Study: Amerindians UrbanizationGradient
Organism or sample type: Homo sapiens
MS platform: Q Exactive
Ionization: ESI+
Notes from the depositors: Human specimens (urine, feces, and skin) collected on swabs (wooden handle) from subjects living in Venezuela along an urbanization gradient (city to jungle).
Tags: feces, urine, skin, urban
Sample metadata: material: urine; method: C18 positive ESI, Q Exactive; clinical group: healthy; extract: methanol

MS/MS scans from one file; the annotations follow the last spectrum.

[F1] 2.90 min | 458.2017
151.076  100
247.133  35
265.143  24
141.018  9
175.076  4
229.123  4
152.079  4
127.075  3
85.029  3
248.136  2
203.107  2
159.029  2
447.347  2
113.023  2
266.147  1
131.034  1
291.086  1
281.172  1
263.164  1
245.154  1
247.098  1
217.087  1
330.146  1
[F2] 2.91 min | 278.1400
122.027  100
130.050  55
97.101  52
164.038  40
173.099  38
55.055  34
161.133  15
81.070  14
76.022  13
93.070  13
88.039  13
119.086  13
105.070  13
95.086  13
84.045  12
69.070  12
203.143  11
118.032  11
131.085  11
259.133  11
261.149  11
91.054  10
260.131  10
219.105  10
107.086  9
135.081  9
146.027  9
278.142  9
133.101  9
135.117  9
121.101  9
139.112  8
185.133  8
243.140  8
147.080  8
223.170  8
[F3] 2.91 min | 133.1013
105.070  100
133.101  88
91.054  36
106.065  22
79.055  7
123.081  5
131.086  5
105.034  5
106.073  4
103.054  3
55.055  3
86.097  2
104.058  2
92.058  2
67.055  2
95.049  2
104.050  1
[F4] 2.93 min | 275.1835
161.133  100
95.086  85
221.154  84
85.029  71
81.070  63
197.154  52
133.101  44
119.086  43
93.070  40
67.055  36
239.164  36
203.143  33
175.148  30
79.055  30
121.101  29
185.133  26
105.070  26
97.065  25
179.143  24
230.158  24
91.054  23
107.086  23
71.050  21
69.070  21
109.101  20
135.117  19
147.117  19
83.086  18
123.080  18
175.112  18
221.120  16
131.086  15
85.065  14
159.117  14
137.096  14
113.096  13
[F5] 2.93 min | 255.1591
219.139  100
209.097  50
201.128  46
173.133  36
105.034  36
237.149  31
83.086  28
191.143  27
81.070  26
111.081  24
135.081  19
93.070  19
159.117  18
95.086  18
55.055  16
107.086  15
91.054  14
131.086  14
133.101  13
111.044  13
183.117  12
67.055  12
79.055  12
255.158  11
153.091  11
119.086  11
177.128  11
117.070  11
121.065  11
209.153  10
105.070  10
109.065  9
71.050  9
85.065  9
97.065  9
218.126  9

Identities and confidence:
F1 (458.2017): Ion C21H32NO10+, likely [M+NH4]+ of C21H28O10; structure open.
Candidates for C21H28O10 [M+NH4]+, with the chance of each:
- gamma-CEHC glucuronide, Cc1c(OC2OC(C(=O)O)C(O)C(O)C2O)cc2c(c1C)OC(C)(CCC(=O)O)CC2: 0.45
- none of these: 0.55
Peak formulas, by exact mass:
- 265.143 C15H21O4+
- 247.133 C15H19O3+
- 175.076 C11H11O2+
- 151.076 C9H11O2+
- 141.018 C6H5O4+
F2 (278.1400): Ion C12H24NO4S+, likely [M+H]+ of C12H23NO4S; structure open. Class: Carboxylic acids and derivatives. Estimated probability 0.96.
Peak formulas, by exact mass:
- 278.142 C12H24NO4S+ (precursor)
- 260.131 C12H22NO3S+
- 219.105 C10H19O3S+
- 173.099 C9H17OS+
- 164.038 C5H10NO3S+
- 147.080 C10H11O+
- 146.027 C5H8NO2S+
- 139.112 C9H15O+
- 135.117 C10H15+
- 135.081 C9H11O+
- 133.101 C10H13+
- 131.085 C10H11+
- 130.050 C5H8NO3+
- 122.027 C3H8NO2S+
- 121.101 C9H13+
- 119.086 C9H11+
- 118.032 C4H8NOS+
- 107.086 C8H11+
- 105.070 C8H9+
- 97.101 C7H13+
- 95.086 C7H11+
- 93.070 C7H9+
- 91.054 C7H7+
- 88.039 C3H6NO2+
- 84.045 C4H6NO+
- 81.070 C6H9+
- 76.022 C2H6NS+
- 69.070 C5H9+
- 55.055 C4H7+
F3 (133.1013): Composition C10H13+; not identified further.
Peak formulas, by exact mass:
- 133.101 C10H13+ (precursor)
- 105.070 C8H9+
- 91.054 C7H7+
- 79.055 C6H7+
F4 (275.1835): Ion C14H27O5+, likely [M+H]+ of C14H26O5; structure open. Estimated probability 0.98.
Peak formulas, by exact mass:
- 239.164 C14H23O3+
- 221.154 C14H21O2+
- 203.143 C14H19O+
- 197.154 C12H21O2+
- 185.133 C14H17+
- 179.143 C12H19O+
- 175.148 C13H19+
- 175.112 C12H15O+
- 161.133 C12H17+
- 159.117 C12H15+
- 147.117 C11H15+
- 137.096 C9H13O+
- 135.117 C10H15+
- 133.101 C10H13+
- 131.086 C10H11+
- 123.080 C8H11O+
- 121.101 C9H13+
- 119.086 C9H11+
- 113.096 C7H13O+
- 109.101 C8H13+
- 107.086 C8H11+
- 105.070 C8H9+
- 97.065 C6H9O+
- 95.086 C7H11+
- 93.070 C7H9+
- 91.054 C7H7+
- 85.065 C5H9O+
- 85.029 C4H5O2+
- 83.086 C6H11+
- 81.070 C6H9+
- 79.055 C6H7+
- 71.050 C4H7O+
- 69.070 C5H9+
- 67.055 C5H7+
F5 (255.1591): Composition C14H23O4+; not identified further.
Peak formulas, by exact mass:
- 255.158 C14H23O4+ (precursor)
- 237.149 C14H21O3+
- 219.139 C14H19O2+
- 209.153 C13H21O2+
- 201.128 C14H17O+
- 191.143 C13H19O+
- 183.117 C14H15+
- 177.128 C12H17O+
- 173.133 C13H17+
- 159.117 C12H15+
- 153.091 C9H13O2+
- 135.081 C9H11O+
- 133.101 C10H13+
- 131.086 C10H11+
- 121.065 C8H9O+
- 119.086 C9H11+
- 117.070 C9H9+
- 111.081 C7H11O+
- 111.044 C6H7O2+
- 109.065 C7H9O+
- 107.086 C8H11+
- 105.070 C8H9+
- 105.034 C7H5O+
- 97.065 C6H9O+
- 95.086 C7H11+
- 93.070 C7H9+
- 91.054 C7H7+
- 85.065 C5H9O+
- 83.086 C6H11+
- 81.070 C6H9+
- 79.055 C6H7+
- 71.050 C4H7O+
- 67.055 C5H7+
- 55.055 C4H7+
